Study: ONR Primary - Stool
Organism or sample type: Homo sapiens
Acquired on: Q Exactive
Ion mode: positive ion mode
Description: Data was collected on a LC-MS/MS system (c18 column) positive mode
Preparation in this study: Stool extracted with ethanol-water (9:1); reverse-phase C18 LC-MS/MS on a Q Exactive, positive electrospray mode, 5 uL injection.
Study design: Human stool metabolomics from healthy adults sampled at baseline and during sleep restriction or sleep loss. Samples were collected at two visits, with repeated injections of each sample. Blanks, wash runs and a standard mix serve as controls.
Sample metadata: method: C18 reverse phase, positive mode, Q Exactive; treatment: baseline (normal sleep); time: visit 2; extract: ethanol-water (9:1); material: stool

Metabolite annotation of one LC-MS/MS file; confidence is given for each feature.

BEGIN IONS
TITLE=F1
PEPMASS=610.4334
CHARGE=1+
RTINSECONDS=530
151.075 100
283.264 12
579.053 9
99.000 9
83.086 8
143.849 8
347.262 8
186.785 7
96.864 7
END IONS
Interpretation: No confident match or formula.

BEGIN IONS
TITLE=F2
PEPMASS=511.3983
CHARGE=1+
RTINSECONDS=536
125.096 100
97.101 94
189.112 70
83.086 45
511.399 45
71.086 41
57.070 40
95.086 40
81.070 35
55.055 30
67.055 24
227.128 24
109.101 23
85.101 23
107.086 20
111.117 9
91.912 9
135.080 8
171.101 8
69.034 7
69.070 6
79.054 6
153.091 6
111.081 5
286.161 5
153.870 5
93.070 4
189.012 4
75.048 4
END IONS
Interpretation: Ion formula probably C30H55O6+. Class: Glycerolipids.
Annotated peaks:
- 55.055: C4H7+
- 57.070: C4H9+
- 67.055: C5H7+
- 69.034: C4H5O+
- 69.070: C5H9+
- 71.086: C5H11+
- 79.054: C6H7+
- 81.070: C6H9+
- 83.086: C6H11+
- 85.101: C6H13+
- 93.070: C7H9+
- 95.086: C7H11+
- 97.101: C7H13+
- 107.086: C8H11+
- 109.101: C8H13+
- 111.081: C7H11O+
- 111.117: C8H15+
- 125.096: C8H13O+
- 135.080: C9H11O+
- 153.091: C9H13O2+
- 171.101: C9H15O3+
- 189.112: C9H17O4+
- 227.128: C12H19O4+
- 511.399: C30H55O6+ precursor

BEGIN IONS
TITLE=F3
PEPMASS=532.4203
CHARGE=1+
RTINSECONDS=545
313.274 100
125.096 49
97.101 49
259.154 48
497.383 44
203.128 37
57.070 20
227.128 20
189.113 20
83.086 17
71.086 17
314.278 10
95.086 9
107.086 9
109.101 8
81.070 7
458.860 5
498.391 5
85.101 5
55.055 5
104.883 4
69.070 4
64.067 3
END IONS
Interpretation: Ion C29H58NO7+, likely [M+NH4]+ of C29H54O7; structure open. Class: Glycerolipids.
Ranked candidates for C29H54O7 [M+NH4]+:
- CCCCCCCCCCCCCCCC(=O)OCC(CO)OC(=O)CCCCCCCC(=O)OC (in silico): 0.05
- CCCCCCCCCCCCCCCC(=O)OC(CO)COC(=O)CCCCCCCC(=O)OC (in silico): 0.05
- something else: 0.90
Annotated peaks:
- 55.055: C4H7+
- 57.070: C4H9+
- 71.086: C5H11+
- 81.070: C6H9+
- 83.086: C6H11+
- 85.101: C6H13+
- 95.086: C7H11+
- 97.101: C7H13+
- 107.086: C8H11+
- 109.101: C8H13+
- 125.096: C8H13O+
- 189.113: C9H17O4+
- 203.128: C10H19O4+
- 227.128: C12H19O4+
- 259.154: C13H23O5+
- 313.274: C19H37O3+
- 497.383: C29H53O6+ loss of H2O + NH3

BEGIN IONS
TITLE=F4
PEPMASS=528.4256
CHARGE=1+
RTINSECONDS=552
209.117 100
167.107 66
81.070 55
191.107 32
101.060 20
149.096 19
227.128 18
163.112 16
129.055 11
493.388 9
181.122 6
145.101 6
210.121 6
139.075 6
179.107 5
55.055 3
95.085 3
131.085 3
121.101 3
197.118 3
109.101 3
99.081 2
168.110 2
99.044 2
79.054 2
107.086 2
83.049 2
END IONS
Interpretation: Ion C30H58NO6+, likely [M+NH4]+ of C30H54O6; structure open.
Annotated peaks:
- 81.070: C6H9+
- 101.060: C5H9O2+
- 129.055: C6H9O3+
- 139.075: C8H11O2+
- 145.101: C11H13+
- 149.096: C10H13O+
- 163.112: C11H15O+
- 167.107: C10H15O2+
- 179.107: C11H15O2+
- 181.122: C11H17O2+
- 191.107: C12H15O2+
- 209.117: C12H17O3+
- 227.128: C12H19O4+
- 493.388: C30H53O5+ loss of H2O + NH3

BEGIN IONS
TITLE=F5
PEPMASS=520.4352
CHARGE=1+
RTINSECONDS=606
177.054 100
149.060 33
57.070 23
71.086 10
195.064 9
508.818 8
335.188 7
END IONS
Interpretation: Ion C32H58NO4+, likely [M+NH4]+ of C32H54O4; structure open.
Annotated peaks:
- 57.070: C4H9+
- 71.086: C5H11+
- 149.060: C9H9O2+
- 177.054: C10H9O3+

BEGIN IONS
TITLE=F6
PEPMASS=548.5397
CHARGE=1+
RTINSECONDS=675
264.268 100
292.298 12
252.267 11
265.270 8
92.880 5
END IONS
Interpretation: Head-group and chain ions give ceramide: Cer 18:1;O2/18:0, C36H71NO3, [M+H-H2O]+.
Annotated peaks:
- 264.268: C18H34N+

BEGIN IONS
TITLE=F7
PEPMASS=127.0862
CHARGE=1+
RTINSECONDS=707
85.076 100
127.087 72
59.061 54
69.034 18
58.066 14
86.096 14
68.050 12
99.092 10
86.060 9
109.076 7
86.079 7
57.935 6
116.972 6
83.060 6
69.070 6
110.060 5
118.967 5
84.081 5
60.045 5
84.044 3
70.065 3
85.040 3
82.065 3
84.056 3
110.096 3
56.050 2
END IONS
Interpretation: Ion C6H11N2O+, likely [M+H]+ of C6H10N2O; structure open.
Ranked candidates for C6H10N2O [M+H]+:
- 2,4-dimethyl-4,5-dihydro-1H-pyrimidin-6-one, CC1=NC(C)CC(=O)N1: 0.45
- 2-methyl-1,4,5,6-tetrahydro-1,3-diazepin-7-one, CC1=NCCCC(=O)N1: 0.06
- something else: 0.49
Annotated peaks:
- 58.066: C3H8N+ loss of C3H3NO
- 59.061: C2H7N2+ loss of C4H4O
- 60.045: C2H6NO+ loss of C4H5N
- 68.050: C4H6N+ loss of C2H5NO
- 69.034: C4H5O+ loss of C2H6N2
- 69.070: C5H9+ loss of CH2N2O
- 83.060: C4H7N2+ loss of C2H4O
- 84.081: C5H10N+ loss of HNCO
- 85.076: C4H9N2+ loss of C2H2O
- 86.060: C4H8NO+ loss of C2H3N
- 99.092: C5H11N2+ loss of CO
- 109.076: C6H9N2+ loss of H2O
- 110.060: C6H8NO+ loss of NH3
- 127.087: C6H11N2O+ precursor
